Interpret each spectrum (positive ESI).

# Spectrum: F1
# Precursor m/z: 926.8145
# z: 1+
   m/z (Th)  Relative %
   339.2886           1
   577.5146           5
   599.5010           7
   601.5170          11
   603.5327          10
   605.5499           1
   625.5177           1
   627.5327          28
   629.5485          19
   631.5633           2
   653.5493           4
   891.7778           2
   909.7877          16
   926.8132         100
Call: [M+NH4]+ of TG 56:5, C59H104O6 (rule-based lipid annotation). Only the total of carbons and double bonds is known. Observed at 10.6 min.
Peak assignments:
926.8132 = C59H108NO6+ (precursor)
909.7877 = C59H105O6+ (loss of NH3)
891.7778 = C59H103O5+ (loss of H2O + NH3)
653.5493 = C43H73O4+
631.5633 = C41H75O4+
629.5485 = C41H73O4+
627.5327 = C41H71O4+
625.5177 = C41H69O4+
605.5499 = C39H73O4+
603.5327 = C39H71O4+
601.5170 = C39H69O4+
599.5010 = C39H67O4+

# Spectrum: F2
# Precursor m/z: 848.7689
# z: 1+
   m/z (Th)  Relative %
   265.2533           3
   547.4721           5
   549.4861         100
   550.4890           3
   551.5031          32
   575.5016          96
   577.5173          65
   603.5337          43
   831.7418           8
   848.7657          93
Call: [M+NH4]+ of TG 50:2, C53H98O6 (rule-based lipid annotation). Observed at 10.3 min.
Peak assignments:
848.7657 = C53H102NO6+ (precursor)
831.7418 = C53H99O6+ (loss of NH3)
603.5337 = C39H71O4+
577.5173 = C37H69O4+
575.5016 = C37H67O4+
551.5031 = C35H67O4+
549.4861 = C35H65O4+
547.4721 = C35H63O4+

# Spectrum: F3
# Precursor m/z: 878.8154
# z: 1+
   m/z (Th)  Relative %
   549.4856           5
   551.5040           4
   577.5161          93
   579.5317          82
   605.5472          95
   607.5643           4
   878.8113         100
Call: Level 3: TG 52:1 | C55H104O6 | [M+NH4]+. Sum composition; the individual chains are not resolved. Observed at 10.8 min.
Peak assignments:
878.8113 = C55H108NO6+ (precursor)
607.5643 = C39H75O4+
605.5472 = C39H73O4+
579.5317 = C37H71O4+
577.5161 = C37H69O4+
549.4856 = C35H65O4+

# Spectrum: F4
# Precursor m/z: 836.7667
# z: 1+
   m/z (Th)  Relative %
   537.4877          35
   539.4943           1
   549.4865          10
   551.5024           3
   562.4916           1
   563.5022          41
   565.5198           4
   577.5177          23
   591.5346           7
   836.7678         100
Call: [M+NH4]+ of TG 49:1, C52H98O6 (rule-based lipid annotation). Observed at 10.3 min.
Peak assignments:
836.7678 = C52H102NO6+ (precursor)
591.5346 = C38H71O4+
577.5177 = C37H69O4+
565.5198 = C36H69O4+
563.5022 = C36H67O4+
551.5024 = C35H67O4+
549.4865 = C35H65O4+
537.4877 = C34H65O4+

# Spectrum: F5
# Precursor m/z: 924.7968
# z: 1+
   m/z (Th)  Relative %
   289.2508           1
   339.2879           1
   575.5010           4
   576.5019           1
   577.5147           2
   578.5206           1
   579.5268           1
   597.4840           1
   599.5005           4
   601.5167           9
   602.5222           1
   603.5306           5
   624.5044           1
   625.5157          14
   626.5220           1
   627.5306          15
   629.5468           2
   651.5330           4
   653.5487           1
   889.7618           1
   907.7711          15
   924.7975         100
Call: [M+NH4]+ of TG 56:6, C59H102O6 (rule-based lipid annotation). Observed at 10.2 min.
Peak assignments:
924.7975 = C59H106NO6+ (precursor)
907.7711 = C59H103O6+ (loss of NH3)
889.7618 = C59H101O5+ (loss of H2O + NH3)
653.5487 = C43H73O4+
651.5330 = C43H71O4+
629.5468 = C41H73O4+
625.5157 = C41H69O4+
601.5167 = C39H69O4+
599.5005 = C39H67O4+
575.5010 = C37H67O4+
339.2879 = C21H39O3+

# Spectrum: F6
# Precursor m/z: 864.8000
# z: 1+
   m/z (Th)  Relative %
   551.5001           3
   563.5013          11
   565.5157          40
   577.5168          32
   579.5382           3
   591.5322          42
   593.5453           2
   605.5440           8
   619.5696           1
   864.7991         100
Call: Level 3: TG 51:1 | C54H102O6 | [M+NH4]+. Only the total of carbons and double bonds is known. Observed at 10.8 min.
Peak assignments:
864.7991 = C54H106NO6+ (precursor)
591.5322 = C38H71O4+
579.5382 = C37H71O4+
577.5168 = C37H69O4+
563.5013 = C36H67O4+

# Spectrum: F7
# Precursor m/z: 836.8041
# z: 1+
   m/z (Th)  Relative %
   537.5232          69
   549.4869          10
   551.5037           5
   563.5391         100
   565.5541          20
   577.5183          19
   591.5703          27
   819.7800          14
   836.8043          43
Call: Tentative composition C53H106NO5+. Observed at 10.9 min.
Peak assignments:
836.8043 = C53H106NO5+ (precursor)
819.7800 = C53H103O5+ (loss of NH3)
591.5703 = C39H75O3+
565.5541 = C37H73O3+
563.5391 = C37H71O3+
551.5037 = C35H67O4+
537.5232 = C35H69O3+

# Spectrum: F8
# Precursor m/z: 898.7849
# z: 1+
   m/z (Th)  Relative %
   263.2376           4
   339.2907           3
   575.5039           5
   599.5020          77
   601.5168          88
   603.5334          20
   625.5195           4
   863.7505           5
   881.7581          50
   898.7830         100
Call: Level 3: TG 54:5 | C57H100O6 | [M+NH4]+. Sum composition; the individual chains are not resolved. Observed at 10.2 min.
Peak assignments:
898.7830 = C57H104NO6+ (precursor)
881.7581 = C57H101O6+ (loss of NH3)
863.7505 = C57H99O5+ (loss of H2O + NH3)
625.5195 = C41H69O4+
603.5334 = C39H71O4+
601.5168 = C39H69O4+
599.5020 = C39H67O4+
575.5039 = C37H67O4+
263.2376 = C18H31O+

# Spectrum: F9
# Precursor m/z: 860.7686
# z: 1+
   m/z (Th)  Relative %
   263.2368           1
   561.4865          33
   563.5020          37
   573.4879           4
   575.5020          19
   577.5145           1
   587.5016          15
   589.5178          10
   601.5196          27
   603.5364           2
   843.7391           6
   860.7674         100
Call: Level 3: TG 51:3 | C54H98O6 | [M+NH4]+. Observed at 10.2 min.
Peak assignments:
860.7674 = C54H102NO6+ (precursor)
843.7391 = C54H99O6+ (loss of NH3)
603.5364 = C39H71O4+
601.5196 = C39H69O4+
589.5178 = C38H69O4+
587.5016 = C38H67O4+
575.5020 = C37H67O4+
573.4879 = C37H65O4+
563.5020 = C36H67O4+
561.4865 = C36H65O4+

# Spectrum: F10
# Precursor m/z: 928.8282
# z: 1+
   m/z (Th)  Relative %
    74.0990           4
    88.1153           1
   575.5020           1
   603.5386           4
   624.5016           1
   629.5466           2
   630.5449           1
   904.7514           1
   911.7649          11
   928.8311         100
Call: Lipid: TG 56:4 (C59H106O6, [M+NH4]+). Sum composition; the individual chains are not resolved. Observed at 10.2 min.
Peak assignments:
928.8311 = C59H110NO6+ (precursor)
630.5449 = C40H72NO4+
629.5466 = C41H73O4+
603.5386 = C39H71O4+
575.5020 = C37H67O4+

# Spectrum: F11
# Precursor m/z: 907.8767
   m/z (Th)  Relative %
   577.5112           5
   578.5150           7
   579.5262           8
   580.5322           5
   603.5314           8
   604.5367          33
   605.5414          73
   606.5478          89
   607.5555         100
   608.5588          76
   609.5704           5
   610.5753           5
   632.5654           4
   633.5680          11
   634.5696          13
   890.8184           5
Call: Not annotated. Observed at 10.9 min.

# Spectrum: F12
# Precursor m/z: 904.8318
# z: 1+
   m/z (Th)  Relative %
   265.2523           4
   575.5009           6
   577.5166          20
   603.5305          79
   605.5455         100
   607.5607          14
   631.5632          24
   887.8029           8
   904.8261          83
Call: Level 3: TG 54:2 | C57H106O6 | [M+NH4]+. Sum composition; the individual chains are not resolved. Observed at 10.8 min.
Peak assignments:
904.8261 = C57H110NO6+ (precursor)
887.8029 = C57H107O6+ (loss of NH3)
631.5632 = C41H75O4+
577.5166 = C37H69O4+
575.5009 = C37H67O4+

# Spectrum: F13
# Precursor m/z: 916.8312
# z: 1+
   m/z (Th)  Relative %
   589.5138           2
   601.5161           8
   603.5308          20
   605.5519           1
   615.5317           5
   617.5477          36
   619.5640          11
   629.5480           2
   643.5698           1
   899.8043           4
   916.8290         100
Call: Level 3: TG 55:3 | C58H106O6 | [M+NH4]+. Only the total of carbons and double bonds is known. Observed at 10.8 min.
Peak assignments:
916.8290 = C58H110NO6+ (precursor)
899.8043 = C58H107O6+ (loss of NH3)
629.5480 = C41H73O4+
619.5640 = C40H75O4+
617.5477 = C40H73O4+
615.5317 = C40H71O4+
601.5161 = C39H69O4+

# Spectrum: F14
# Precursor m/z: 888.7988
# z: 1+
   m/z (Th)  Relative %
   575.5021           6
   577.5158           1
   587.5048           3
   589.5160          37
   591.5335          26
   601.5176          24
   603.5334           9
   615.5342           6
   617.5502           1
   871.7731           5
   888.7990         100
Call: Lipid: TG 53:3 (C56H102O6, [M+NH4]+). Observed at 10.6 min.
Peak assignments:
888.7990 = C56H106NO6+ (precursor)
871.7731 = C56H103O6+ (loss of NH3)
615.5342 = C40H71O4+
603.5334 = C39H71O4+
601.5176 = C39H69O4+
591.5335 = C38H71O4+
589.5160 = C38H69O4+
587.5048 = C38H67O4+
575.5021 = C37H67O4+

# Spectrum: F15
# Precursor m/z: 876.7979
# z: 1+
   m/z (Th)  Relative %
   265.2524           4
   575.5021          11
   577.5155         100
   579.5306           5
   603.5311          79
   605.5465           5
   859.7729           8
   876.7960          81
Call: [M+NH4]+ of TG 52:2, C55H102O6 (rule-based lipid annotation). Only the total of carbons and double bonds is known. Observed at 10.7 min.
Peak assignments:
876.7960 = C55H106NO6+ (precursor)
859.7729 = C55H103O6+ (loss of NH3)
575.5021 = C37H67O4+
265.2524 = C18H33O+

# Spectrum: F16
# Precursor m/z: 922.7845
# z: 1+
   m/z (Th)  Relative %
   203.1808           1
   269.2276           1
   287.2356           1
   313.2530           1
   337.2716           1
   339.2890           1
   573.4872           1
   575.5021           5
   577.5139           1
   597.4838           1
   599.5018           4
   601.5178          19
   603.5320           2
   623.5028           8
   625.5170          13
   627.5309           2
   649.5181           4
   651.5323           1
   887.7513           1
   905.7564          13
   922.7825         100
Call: Level 3: TG 56:7 | C59H100O6 | [M+NH4]+. Observed at 10.1 min.
Peak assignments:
922.7825 = C59H104NO6+ (precursor)
905.7564 = C59H101O6+ (loss of NH3)
887.7513 = C59H99O5+ (loss of H2O + NH3)
651.5323 = C43H71O4+
649.5181 = C43H69O4+
625.5170 = C41H69O4+
623.5028 = C41H67O4+
603.5320 = C39H71O4+
601.5178 = C39H69O4+
599.5018 = C39H67O4+
575.5021 = C37H67O4+
573.4872 = C37H65O4+
339.2890 = C21H39O3+
313.2530 = C22H33O+
287.2356 = C20H31O+

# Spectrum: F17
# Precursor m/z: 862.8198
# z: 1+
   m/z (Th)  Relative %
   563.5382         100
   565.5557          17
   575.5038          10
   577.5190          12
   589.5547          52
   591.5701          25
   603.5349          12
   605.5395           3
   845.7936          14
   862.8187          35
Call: Tentative composition C55H108NO5+. Observed at 10.9 min.
Peak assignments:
862.8187 = C55H108NO5+ (precursor)
845.7936 = C55H105O5+ (loss of NH3)
591.5701 = C39H75O3+
589.5547 = C39H73O3+
577.5190 = C37H69O4+
565.5557 = C37H73O3+
563.5382 = C37H71O3+

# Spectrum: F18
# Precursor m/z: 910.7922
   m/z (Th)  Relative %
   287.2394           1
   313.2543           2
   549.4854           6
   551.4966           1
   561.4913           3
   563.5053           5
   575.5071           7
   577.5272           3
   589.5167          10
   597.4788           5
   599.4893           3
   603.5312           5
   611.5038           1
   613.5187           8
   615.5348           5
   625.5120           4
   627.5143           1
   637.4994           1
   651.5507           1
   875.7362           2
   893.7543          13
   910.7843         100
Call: Unknown. Observed at 10.3 min.

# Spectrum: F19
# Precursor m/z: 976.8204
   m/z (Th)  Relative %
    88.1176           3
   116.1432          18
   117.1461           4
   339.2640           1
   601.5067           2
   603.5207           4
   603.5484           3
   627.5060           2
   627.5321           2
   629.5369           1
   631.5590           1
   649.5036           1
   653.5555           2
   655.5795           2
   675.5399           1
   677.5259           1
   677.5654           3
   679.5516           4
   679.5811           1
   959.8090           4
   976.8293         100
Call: No annotation. Observed at 10.6 min.

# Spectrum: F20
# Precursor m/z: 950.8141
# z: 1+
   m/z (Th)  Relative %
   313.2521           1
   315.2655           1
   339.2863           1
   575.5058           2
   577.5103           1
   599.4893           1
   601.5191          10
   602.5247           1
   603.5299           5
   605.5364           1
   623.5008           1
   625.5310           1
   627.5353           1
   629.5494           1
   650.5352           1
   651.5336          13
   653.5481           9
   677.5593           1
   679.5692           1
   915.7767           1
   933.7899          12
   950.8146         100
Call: Lipid: TG 58:7 (C61H104O6, [M+NH4]+). Only the total of carbons and double bonds is known. Observed at 10.3 min.
Peak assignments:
950.8146 = C61H108NO6+ (precursor)
933.7899 = C61H105O6+ (loss of NH3)
915.7767 = C61H103O5+ (loss of H2O + NH3)
653.5481 = C43H73O4+
651.5336 = C43H71O4+
650.5352 = C39H72NO6+
629.5494 = C41H73O4+
627.5353 = C41H71O4+
601.5191 = C39H69O4+
575.5058 = C37H67O4+
313.2521 = C22H33O+

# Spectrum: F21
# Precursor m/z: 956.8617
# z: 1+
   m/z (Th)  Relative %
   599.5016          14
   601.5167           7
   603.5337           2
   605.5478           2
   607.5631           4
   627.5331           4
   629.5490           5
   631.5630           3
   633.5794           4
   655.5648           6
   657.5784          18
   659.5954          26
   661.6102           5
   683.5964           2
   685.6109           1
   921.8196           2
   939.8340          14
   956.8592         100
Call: [M+NH4]+ of TG 58:4, C61H110O6 (rule-based lipid annotation). Only the total of carbons and double bonds is known. Observed at 10.9 min.
Peak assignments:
956.8592 = C61H114NO6+ (precursor)
939.8340 = C61H111O6+ (loss of NH3)
685.6109 = C45H81O4+
683.5964 = C45H79O4+
661.6102 = C43H81O4+
659.5954 = C43H79O4+
657.5784 = C43H77O4+
655.5648 = C43H75O4+
633.5794 = C41H77O4+
631.5630 = C41H75O4+
629.5490 = C41H73O4+
627.5331 = C41H71O4+
607.5631 = C39H75O4+
605.5478 = C39H73O4+
603.5337 = C39H71O4+
601.5167 = C39H69O4+
599.5016 = C39H67O4+

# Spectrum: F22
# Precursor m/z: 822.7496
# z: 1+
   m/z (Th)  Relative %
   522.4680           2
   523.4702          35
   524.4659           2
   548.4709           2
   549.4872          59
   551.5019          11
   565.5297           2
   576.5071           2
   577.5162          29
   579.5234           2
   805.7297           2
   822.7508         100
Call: [M+NH4]+ of TG 48:1, C51H96O6 (rule-based lipid annotation). Observed at 11.0 min.
Peak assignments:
822.7508 = C51H100NO6+ (precursor)
577.5162 = C37H69O4+
551.5019 = C35H67O4+
549.4872 = C35H65O4+
524.4659 = C32H62NO4+
523.4702 = C33H63O4+

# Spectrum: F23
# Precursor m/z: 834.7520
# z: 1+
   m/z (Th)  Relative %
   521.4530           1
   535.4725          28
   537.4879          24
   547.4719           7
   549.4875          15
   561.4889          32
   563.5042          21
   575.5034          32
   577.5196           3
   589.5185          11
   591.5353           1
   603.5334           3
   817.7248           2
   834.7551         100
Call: triacylglycerol; TG 49:2; C52H96O6; [M+NH4]+. Sum composition; the individual chains are not resolved. Observed at 10.2 min.
Peak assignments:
834.7551 = C52H100NO6+ (precursor)
817.7248 = C52H97O6+ (loss of NH3)
603.5334 = C39H71O4+
591.5353 = C38H71O4+
589.5185 = C38H69O4+
577.5196 = C37H69O4+
575.5034 = C37H67O4+
563.5042 = C36H67O4+
561.4889 = C36H65O4+
549.4875 = C35H65O4+
547.4719 = C35H63O4+
537.4879 = C34H65O4+
535.4725 = C34H63O4+

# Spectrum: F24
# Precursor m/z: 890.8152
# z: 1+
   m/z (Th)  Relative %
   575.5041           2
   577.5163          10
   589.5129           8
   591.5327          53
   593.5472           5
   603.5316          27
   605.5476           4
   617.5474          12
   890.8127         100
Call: Level 3: TG 53:2 | C56H104O6 | [M+NH4]+. Sum composition; the individual chains are not resolved. Observed at 10.8 min.
Peak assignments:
890.8127 = C56H108NO6+ (precursor)
617.5474 = C40H73O4+
605.5476 = C39H73O4+
603.5316 = C39H71O4+
593.5472 = C38H73O4+
591.5327 = C38H71O4+
577.5163 = C37H69O4+

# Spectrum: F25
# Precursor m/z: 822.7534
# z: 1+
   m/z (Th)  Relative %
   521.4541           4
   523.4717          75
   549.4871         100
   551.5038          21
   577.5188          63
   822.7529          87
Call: [M+NH4]+ of TG 48:1, C51H96O6 (rule-based lipid annotation). Observed at 10.2 min.
Peak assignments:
822.7529 = C51H100NO6+ (precursor)
577.5188 = C37H69O4+
551.5038 = C35H67O4+
549.4871 = C35H65O4+
523.4717 = C33H63O4+
521.4541 = C33H61O4+

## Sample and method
Species: Homo sapiens
Method: positive ion mode
Material: white adipose tissue
Time: 7 days
Dose: 1 uM
Dataset: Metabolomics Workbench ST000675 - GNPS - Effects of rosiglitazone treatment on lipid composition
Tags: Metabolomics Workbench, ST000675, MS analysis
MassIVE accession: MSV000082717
